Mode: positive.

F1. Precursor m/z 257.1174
129.0703 3
131.0496 11 C9H7O+ (loss of C7H10O2)
213.0914 81 C14H13O2+ (loss of C2H4O)
214.0948 18
239.1071 10 C16H15O2+ (loss of H2O)
257.1178 100 C16H17O3+ precursor
Call: Ion formula C16H17O3+; adduct and structure open. Confidence 1.00. Observed at 14.8 min.

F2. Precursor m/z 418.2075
79.0550 17 C6H7+
85.0291 33 C4H5O2+
93.0705 83 C7H9+
105.0187 28 C3H5O4+
107.0861 87 C8H11+
127.0394 30 C6H7O3+
135.1172 100 C10H15+
167.0708 27 C9H11O3+
181.0503 29 C9H9O4+
209.0809 15 C11H13O4+
Call: C19H32NO9+; most likely C19H28O9 as [M+NH4]+. No structure assigned. Confidence 0.95. Observed at 14.6 min.

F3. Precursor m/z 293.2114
67.0550 23 C5H7+
69.0706 24 C5H9+
79.0550 19 C6H7+
81.0706 32 C6H9+
93.0705 24 C7H9+
95.0861 28 C7H11+ (loss of C11H18O3)
105.0705 20 C8H9+ (loss of C10H20O3)
107.0861 22 C8H11+ (loss of C10H18O3)
275.2011 52 C18H27O2+ (loss of H2O)
293.2112 100 C18H29O3+ precursor
Call: Ion formula C18H29O3+; adduct and structure open. Possibly formed in the source. Confidence 1.00. Observed at 15.0 min.

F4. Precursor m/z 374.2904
81.0704 16 C6H9+
107.0496 26 C7H7O+
120.0658 13 C4H10NO3+
137.0601 100 C8H9O2+
138.0633 25
151.0390 15 C8H7O3+
153.0548 26 C8H9O3+
167.0705 45 C9H11O3+
346.1386 28
374.2897 30 C20H40NO5+ precursor
Call: Ion formula probably C20H40NO5+. Confidence 0.60. Observed at 14.6 min.

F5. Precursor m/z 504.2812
81.0706 49 C6H9+
93.0706 90 C7H9+
95.0863 50 C7H11+
105.0704 49 C8H9+
107.0862 50 C8H11+
109.1018 63 C8H13+
135.1174 42 C10H15+
147.1171 52 C11H15+
203.1800 100 C15H23+
257.0811 39 C15H13O4+
Call: C24H42NO10+; most likely C24H38O10 as [M+NH4]+. No structure assigned. Likely class: Prenol lipids. Confidence 0.95. Observed at 14.9 min.

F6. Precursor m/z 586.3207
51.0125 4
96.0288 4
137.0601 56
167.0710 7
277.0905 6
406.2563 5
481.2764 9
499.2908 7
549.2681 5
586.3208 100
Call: No confident match or formula. Observed at 15.1 min.

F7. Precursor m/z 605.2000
73.0290 3 C3H5O2+
123.0433 1
189.0534 1 C9H10NaO3+
393.0953 5 C20H18NaO7+
408.1193 10 C21H21NaO7+•
409.1215 4
475.6968 1
605.2000 100 C31H34NaO11+ precursor
Call: C31H34NaO11+; most likely C31H34O11 as [M+Na]+. No structure assigned. Confidence 0.96. Observed at 15.1 min.
Chance of each structure for C31H34O11 [M+Na]+: buddlenol A, COc1cc(C(O)C(CO)Oc2c(OC)cc(C3Oc4c(OC)cc(C=CC=O)cc4C3CO)cc2OC)ccc1O 0.48 | other 0.52

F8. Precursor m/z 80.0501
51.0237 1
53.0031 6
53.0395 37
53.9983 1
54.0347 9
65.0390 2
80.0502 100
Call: No confident match or formula. Observed at 14.7 min.

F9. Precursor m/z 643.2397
145.0653 7 C10H9O+
167.0706 100 C9H11O3+
168.0739 9
173.0601 23 C11H9O2+
181.0500 29 C9H9O4+
191.0705 12 C11H11O3+
233.0813 7 C13H13O4+
417.1555 69 C22H25O8+
418.1593 21
643.2327 6
Call: C33H39O13+; most likely C33H38O13 as [M+H]+. No structure assigned. Confidence 0.91. Observed at 14.9 min.

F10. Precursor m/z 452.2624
333.2041 10 C18H30NaO4+ (loss of C4H9NO3)
334.2065 2
351.2151 10 C18H32NaO5+ (loss of C4H7NO2)
352.2178 3
390.2621 33 C21H37NNaO4+ (loss of CH2O3)
391.2654 10
408.2365 2 C20H35NNaO6+ (loss of C2H4O)
434.2523 6 C22H37NNaO6+ (loss of H2O)
435.2551 2
452.2628 100 C22H39NNaO7+ precursor
Call: C22H39NNaO7+; most likely C22H39NO7 as [M+Na]+. No structure assigned. Confidence 0.99. Observed at 15.0 min.

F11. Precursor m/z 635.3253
203.0532 3 C6H12NaO6+
311.2191 3
411.2721 12
412.2747 2
427.2673 13 C21H40NaO7+
428.2703 3
455.2626 6 C22H40NaO8+ (loss of C6H12O6)
473.2731 22 C22H42NaO9+ (loss of C6H10O5)
474.2762 6
635.3260 100 C28H52NaO14+ precursor
Call: C28H52NaO14+; most likely C28H52O14 as [M+Na]+. No structure assigned. Confidence 0.96. Observed at 14.6 min.
Chance of each structure for C28H52O14 [M+Na]+: CC(CCCCCCCCCCCC(CC(=O)O)OC1OC(CO)C(O)C(O)C1O)OC1OC(CO)C(O)C(O)C1O (in silico) 0.06 | O=C(O)C(O)CCCCCCCCCCCCCCOC1OC(CO)C(OC2OC(CO)C(O)C(O)C2O)C(O)C1O 0.05 | O=C(O)CCCCCCCCCCCCCC(O)COC1OC(CO)C(OC2OC(CO)C(O)C(O)C2O)C(O)C1O 0.04 | other 0.85

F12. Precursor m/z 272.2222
71.0499 47 C4H7O+
81.0706 75 C6H9+ (loss of C9H21NO3)
93.0705 52 C7H9+ (loss of C8H21NO3)
95.0863 81 C7H11+ (loss of C8H19NO3)
121.1018 52 C9H13+ (loss of C6H17NO3)
131.0861 53 C10H11+ (loss of C5H19NO3)
133.1016 100 C10H13+ (loss of C5H17NO3)
145.1016 62 C11H13+ (loss of C4H17NO3)
167.1437 60 C11H19O+ (loss of C4H11NO2)
219.1747 48 C15H23O+ (loss of 2 H2O + NH3)
Call: C15H30NO3+; most likely C15H26O3 as [M+NH4]+. No structure assigned. Confidence 0.93. Observed at 15.0 min.

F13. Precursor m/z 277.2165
67.0550 16 C5H7+
79.0549 20 C6H7+ (loss of C12H22O2)
81.0706 26 C6H9+ (loss of C12H20O2)
93.0705 44 C7H9+ (loss of C11H20O2)
95.0862 25 C7H11+ (loss of C11H18O2)
107.0861 28 C8H11+ (loss of C10H18O2)
121.1017 25 C9H13+ (loss of C9H16O2)
135.1172 42 C10H15+ (loss of C8H14O2)
149.1329 13 C11H17+ (loss of C7H12O2)
277.2168 100 C18H29O2+ precursor
Call: Ion formula C18H29O2+; adduct and structure open. Confidence 1.00. Observed at 14.8 min.

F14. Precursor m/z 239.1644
95.0862 37 C7H11+ (loss of C7H12O3)
97.0654 78 C6H9O+ (loss of C8H14O2)
113.0602 48 C6H9O2+ (loss of C8H14O)
125.0601 31 C7H9O2+ (loss of C7H14O)
127.1121 31 C8H15O+ (loss of C6H8O2)
137.0965 28 C9H13O+ (loss of C5H10O2)
155.1070 33 C9H15O2+ (loss of C5H8O)
193.1591 100 C13H21O+ (loss of CH2O2)
221.1540 99 C14H21O2+ (loss of H2O)
239.1645 88 C14H23O3+ precursor
Call: Ion formula C14H23O3+; adduct and structure open. Confidence 1.00. Observed at 15.1 min.

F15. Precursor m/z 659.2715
172.0395 15 C10H6NO2+
198.0924 12 C13H12NO+
204.0659 35 C11H10NO3+
243.1133 91 C14H15N2O2+
244.1162 15
285.1238 81 C16H17N2O3+
286.1267 15
303.1344 100 C16H19N2O4+
304.1381 18
627.2452 18
Call: C35H39N4O9+; most likely C35H38N4O9 as [M+H]+. No structure assigned. Confidence 0.93. Observed at 14.8 min.
Chance of each structure for C35H38N4O9 [M+H]+: COC(=O)C1C(=O)c2c([nH]c(Cc3[nH]c(C=O)c(C)c3CCO)c2C)C1c1[nH]c(C=C2NC(=O)C(C3CO3)=C2C)c(C)c1CCC(=O)O (in silico) 0.10 | other 0.90

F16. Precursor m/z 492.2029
121.0653 66 C8H9O+
137.0600 56 C8H9O2+
201.0549 40 C12H9O3+
293.0815 18 C18H13O4+ (loss of C10H17NO3)
305.0811 32 C19H13O4+ (loss of C9H17NO3)
307.0978 27 C19H15O4+ (loss of C9H15NO3)
325.1078 50 C19H17O5+ (loss of C9H13NO2)
337.1075 31 C20H17O5+ (loss of C8H13NO2)
462.1912 50
492.2008 100 C28H30NO7+ precursor
Call: Ion formula C28H30NO7+; adduct and structure open. Confidence 0.99. Observed at 14.8 min.

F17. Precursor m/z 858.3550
167.0707 100 C9H11O3+
173.0604 20 C11H9O2+
181.0499 44 C9H9O4+
191.0702 14 C11H11O3+
357.1342 26 C20H21O6+
416.1465 18
417.1548 40
565.2091 59 C31H33O10+
566.2094 25 C23H36NO15+
643.2366 16
Call: Ion formula C43H56NO17+; adduct and structure open. Confidence 0.99. Observed at 14.9 min.

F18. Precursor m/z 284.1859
67.0551 27 C5H7+
69.0707 17 C5H9+
81.0707 42 C6H9+
90.0556 100 C3H8NO2+ (loss of C12H18O2)
91.0547 19 C7H7+ (loss of C8H19NO4)
93.0705 28 C7H9+ (loss of C8H17NO4)
95.0861 24 C7H11+ (loss of C8H15NO4)
238.1805 19 C14H24NO2+ (loss of CH2O2)
266.1815 18
284.1886 33 C15H26NO4+ precursor
Call: Ion formula C15H26NO4+; adduct and structure open. Confidence 1.00. Observed at 14.8 min.

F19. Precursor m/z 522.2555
85.0291 33 C4H5O2+
95.0863 17 C7H11+
105.0188 13 C3H5O4+
119.0859 20 C9H11+
127.0394 24 C6H7O3+
175.1484 22 C13H19+
221.1542 27 C14H21O2+
239.1647 100 C14H23O3+
240.1680 19
257.1751 24 C14H25O4+
Call: C23H40NO12+; most likely C23H36O12 as [M+NH4]+. No structure assigned. Confidence 0.99. Observed at 14.8 min.

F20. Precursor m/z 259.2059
91.0550 21 C7H7+ (loss of C11H20O)
105.0706 31 C8H9+ (loss of C10H18O)
119.0860 28 C9H11+ (loss of C9H16O)
133.1018 28 C10H13+ (loss of C8H14O)
145.1016 28 C11H13+ (loss of C7H14O)
147.1171 25 C11H15+ (loss of C7H12O)
159.1171 20 C12H15+ (loss of C6H12O)
201.1645 25 C15H21+ (loss of C3H6O)
241.1964 21 C18H25+ (loss of H2O)
259.2062 100 C18H27O+ precursor
Call: Ion formula C18H27O+; adduct and structure open. Confidence 1.00. Observed at 14.9 min.

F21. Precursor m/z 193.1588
71.0863 20 C5H11+ (loss of C8H10O)
79.0549 100 C6H7+ (loss of C7H14O)
99.0812 20 C6H11O+ (loss of C7H10)
105.0704 31 C8H9+ (loss of C5H12O)
119.0860 18 C9H11+ (loss of C4H10O)
133.1016 26 C10H13+ (loss of C3H8O)
135.0444 51
135.1172 37 C10H15+ (loss of C3H6O)
175.1486 35 C13H19+ (loss of H2O)
193.1588 73 C13H21O+ precursor
Call: Ion formula C13H21O+; adduct and structure open. Confidence 1.00. Observed at 15.0 min.

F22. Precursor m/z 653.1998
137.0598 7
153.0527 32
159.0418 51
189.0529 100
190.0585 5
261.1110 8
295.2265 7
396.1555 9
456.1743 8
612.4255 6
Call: Not annotated. Observed at 15.0 min.

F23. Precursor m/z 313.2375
81.0706 29 C6H9+
85.1019 77 C6H13+
93.0704 28 C7H9+
95.0862 42 C7H11+
113.0966 90 C7H13O+
121.1016 38 C9H13+ (loss of C9H20O4)
277.2169 43 C18H29O2+ (loss of 2 H2O)
295.2272 100 C18H31O3+ (loss of H2O)
296.2306 26
313.2370 48 C18H33O4+ precursor
Call: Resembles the [M+H-H2O]+ spectrum of FA 18:1;O2 (m/z 297.2424); the precursor differs by +O. Ion formula C18H33O4+. Probably an extra oxygen (hydroxylated or oxidized form); the site is not known. The scaffold is a hypothesis. Observed at 14.7 min.

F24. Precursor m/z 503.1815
93.0704 15 C7H9+
107.0497 100 C7H7O+
130.0654 18 C9H8N+
159.0921 7 C10H11N2+
188.0709 14 C11H10NO2+
227.0822 13 C13H11N2O2+
245.0916 33
291.0985 48 C14H15N2O5+
397.1385 35
398.1421 8
Call: C28H27N2O7+; most likely C28H26N2O7 as [M+H]+. No structure assigned. Confidence 0.95. Observed at 15.1 min.

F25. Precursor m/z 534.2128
109.0655 8 C7H9O+
121.0652 28 C8H9O+
137.0600 100 C8H9O2+
296.1043 10
337.1093 8 C20H17O5+ (loss of C10H15NO3)
355.1184 45 C20H19O6+ (loss of C10H13NO2)
356.1213 11
474.1924 20 C28H28NO6+ (loss of C2H4O2)
475.1944 8
534.2130 14 C30H32NO8+ precursor
Call: C30H32NO8+; most likely C30H31NO8 as [M+H]+. No structure assigned. Confidence 0.96. Observed at 15.0 min.

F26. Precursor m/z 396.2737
56.0503 8 C3H6N+
67.0550 8 C5H7+
74.0609 19 C3H8NO+
81.0709 7 C6H9+
85.0290 7 C4H5O2+
95.0862 7 C7H11+
102.0556 24 C4H8NO2+
120.0659 38 C4H10NO3+
378.2654 14 C22H36NO4+ (loss of H2O)
396.2760 100 C22H38NO5+ precursor
Call: C22H38NO5+; most likely C22H37NO5 as [M+H]+. No structure assigned. Confidence 0.91. Observed at 15.0 min.

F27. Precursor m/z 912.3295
133.0286 12 C8H5O2+
137.0601 29 C8H9O2+
145.0287 44 C9H5O2+
149.0599 10 C9H9O2+
177.0550 100 C10H9O3+
189.0548 10 C11H9O3+
201.0556 14 C12H9O3+
285.1123 26 C17H17O4+
325.1085 14 C19H17O5+
355.1178 16
Call: C45H54NO19+; most likely C45H50O19 as [M+NH4]+. No structure assigned. Confidence 0.95. Observed at 14.6 min.

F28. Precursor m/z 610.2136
85.0291 37 C4H5O2+
91.0549 100 C7H7+
97.0292 26 C5H5O2+
127.0395 28 C6H7O3+
145.0498 20 C6H9O4+
145.0650 42 C10H9O+
179.0707 77 C10H11O3+
189.0550 23 C11H9O3+
225.0762 20 C11H13O5+
369.1193 28 C17H21O9+
Call: C28H36NO14+; most likely C28H32O14 as [M+NH4]+. No structure assigned. Confidence 0.97. Observed at 14.6 min.

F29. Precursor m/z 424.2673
70.0660 1 C4H8N+
112.0375 1 C3H7NNaO2+
306.1693 3 C15H25NNaO4+ (loss of C6H14O2)
334.2366 1 C18H33NNaO3+ (loss of C3H6O3)
335.2219 4
336.2245 1
353.2303 6 C18H34NaO5+ (loss of C3H5NO)
406.2592 5 C21H37NNaO5+ (loss of H2O)
407.2548 1
424.2694 100 C21H39NNaO6+ precursor
Call: C21H39NNaO6+; most likely C21H39NO6 as [M+Na]+. No structure assigned. Confidence 0.92. Observed at 14.7 min.

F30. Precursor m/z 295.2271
67.0551 51 C5H7+
69.0706 78 C5H9+
81.0706 72 C6H9+
93.0706 47 C7H9+
95.0862 69 C7H11+
99.0812 34 C6H11O+ (loss of C12H20O2)
109.1018 37 C8H13+ (loss of C10H18O3)
121.1017 38 C9H13+ (loss of C9H18O3)
277.2168 100 C18H29O2+ (loss of H2O)
295.2268 65 C18H31O3+ precursor
Call: Ion formula C18H31O3+; adduct and structure open. Confidence 1.00. Observed at 14.6 min.

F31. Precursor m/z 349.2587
67.0550 22 C5H7+
81.0705 26 C6H9+
85.1017 24 C6H13+
93.0706 24 C7H9+
95.0860 25 C7H11+
113.0967 36 C7H13O+
121.1016 23 C9H13+
277.2169 42 C18H29O2+ (loss of H8O4)
295.2271 100 C18H31O3+ (loss of 3 H2O)
296.2314 22
Call: C18H37O6+; most likely C18H36O6 as [M+H]+. No structure assigned. Confidence 0.98. Observed at 14.7 min.

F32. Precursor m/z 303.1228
62.0608 5
91.0548 6 C7H7+
119.0496 6 C8H7O+ (loss of C9H12O4)
147.0444 100 C9H7O2+ (loss of C8H12O3)
148.0478 13
151.0394 14 C8H7O3+ (loss of C9H12O2)
151.0757 33 C9H11O2+ (loss of C8H8O3)
152.0794 5
179.0705 25 C10H11O3+ (loss of C7H8O2)
303.1238 26 C17H19O5+ precursor
Call: C17H19O5+; most likely C17H18O5 as [M+H]+. No structure assigned. Confidence 0.94. Observed at 15.0 min.
Chance of each structure for C17H18O5 [M+H]+: 1,2-bis(4-hydroxy-3-methoxyphenyl)propan-1-one, COc1cc(C(=O)C(C)c2ccc(O)c(OC)c2)ccc1O 0.35 | 2-methoxy-5-[1-(6-methoxy-1,3-benzodioxol-5-yl)ethyl]phenol, COc1ccc(C(C)c2cc3c(cc2OC)OCO3)cc1O 0.05 | other 0.60

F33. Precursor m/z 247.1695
91.0550 20 C7H7+ (loss of C9H16O2)
95.0861 19 C7H11+ (loss of C9H12O2)
105.0704 25 C8H9+ (loss of C8H14O2)
107.0859 21 C8H11+ (loss of C8H12O2)
131.0860 32 C10H11+ (loss of C6H12O2)
133.1017 18 C10H13+ (loss of C6H10O2)
145.1017 27 C11H13+ (loss of C5H10O2)
187.1486 84 C14H19+ (loss of C2H4O2)
229.1587 22 C16H21O+ (loss of H2O)
247.1694 100 C16H23O2+ precursor
Call: Ion formula C16H23O2+; adduct and structure open. Confidence 1.00. Observed at 14.8 min.

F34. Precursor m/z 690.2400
137.0601 100 C8H9O2+
138.0635 8
151.0394 74 C8H7O3+
152.0428 6
169.0498 8 C8H9O4+
295.0813 3
313.0927 14 C14H17O8+
Call: C33H40NO15+; most likely C33H36O15 as [M+NH4]+. No structure assigned. Confidence 0.94. Observed at 14.6 min.

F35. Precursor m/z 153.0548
79.0550 64 C6H7+ (loss of C2H2O3)
85.0291 23 C4H5O2+ (loss of C4H4O)
95.0498 23 C6H7O+ (loss of C2H2O2)
97.0655 25 C6H9O+ (loss of C2O2)
107.0497 40 C7H7O+ (loss of CH2O2)
108.0450 40
125.0602 100 C7H9O2+ (loss of CO)
126.0555 67
136.0760 22
153.0546 70 C8H9O3+ precursor
Call: Ion formula C8H9O3+; adduct and structure open. Confidence 1.00. Observed at 14.7 min.
Chance of each structure for C8H8O3 [M+H]+: Tetrahydrophthalic anhydride, O=C1OC(=O)C2CC=CCC12 0.07 | 3a,4,5,7a-tetrahydro-2-benzofuran-1,3-dione, O=C1OC(=O)C2CCC=CC12 0.04 | other 0.89

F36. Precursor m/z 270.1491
91.0549 4 C7H7+ (loss of C10H13NO2)
93.0705 5 C7H9+ (loss of C10H11NO2)
105.0705 17 C8H9+ (loss of C9H11NO2)
121.0653 100 C8H9O+ (loss of C9H11NO)
122.0686 10
138.0917 26 C8H12NO+ (loss of C9H8O)
211.0758 7
239.0708 9
270.1494 18 C17H20NO2+ precursor
Call: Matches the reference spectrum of FA 9:4 amide of tyramine: C17H19NO2, ion [M+H]+. Observed at 14.8 min.

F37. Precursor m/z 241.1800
67.0551 32 C5H7+ (loss of C9H18O3)
69.0707 57 C5H9+ (loss of C9H16O3)
81.0706 56 C6H9+ (loss of C8H16O3)
95.0863 50 C7H11+ (loss of C7H14O3)
97.1019 48 C7H13+ (loss of C7H12O3)
107.0861 41 C8H11+ (loss of C6H14O3)
109.1018 36 C8H13+ (loss of C6H12O3)
121.1017 38 C9H13+ (loss of C5H12O3)
223.1698 100 C14H23O2+ (loss of H2O)
241.1799 36 C14H25O3+ precursor
Call: Ion formula C14H25O3+; adduct and structure open. Confidence 0.99. Observed at 14.9 min.

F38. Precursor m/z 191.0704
58.0660 14
103.0549 17 C8H7+ (loss of C3H4O3)
105.0705 100 C8H9+ (loss of C3H2O3)
121.1017 23
122.0969 43
128.0197 15
131.0497 20 C9H7O+ (loss of C2H4O2)
133.0652 73 C9H9O+ (loss of C2H2O2)
163.0757 24 C10H11O2+ (loss of CO)
191.0687 28
Call: Ion formula C11H11O3+; adduct and structure open. Confidence 1.00. Observed at 14.7 min.

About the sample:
Organism or sample type: Cyrtopodium glutiniferum
Acquired on: Q Exactive Plus
Preparation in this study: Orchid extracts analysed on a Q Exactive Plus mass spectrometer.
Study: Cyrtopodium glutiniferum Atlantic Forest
